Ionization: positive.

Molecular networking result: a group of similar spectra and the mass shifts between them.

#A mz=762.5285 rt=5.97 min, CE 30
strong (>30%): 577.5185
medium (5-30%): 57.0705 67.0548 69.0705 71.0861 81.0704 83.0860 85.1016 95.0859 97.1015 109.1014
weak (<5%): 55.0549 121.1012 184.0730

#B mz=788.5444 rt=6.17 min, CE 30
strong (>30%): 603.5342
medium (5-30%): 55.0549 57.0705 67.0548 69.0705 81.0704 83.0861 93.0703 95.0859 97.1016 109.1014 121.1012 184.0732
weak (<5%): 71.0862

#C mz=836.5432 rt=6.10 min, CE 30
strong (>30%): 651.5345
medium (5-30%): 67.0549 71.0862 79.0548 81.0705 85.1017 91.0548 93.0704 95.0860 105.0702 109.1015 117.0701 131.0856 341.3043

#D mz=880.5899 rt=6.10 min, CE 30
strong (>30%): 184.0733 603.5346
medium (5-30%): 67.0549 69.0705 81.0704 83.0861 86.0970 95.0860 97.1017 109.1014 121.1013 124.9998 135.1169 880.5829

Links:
B - A: 26.0159 (+C2H2)
C - A: 74.0147 (+C6H2)
D - B: 92.0455 (+C3H8O3)

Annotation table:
A: Peaks explained: 95.0859 C7H11+, 81.0704 C6H9+. phosphatidylserine; PS 34:1; C40H76NO10P; [M+H]+.
B: Lipid: PS 36:2 (C42H78NO10P, [M+H]+).
C: Fragments are those of a phosphatidylserine. Mass fits PS 40:6, C46H78NO10P, as [M+H]+.
D: Formula only (level 4): ion C45H87NO13P+; adduct uncertain.
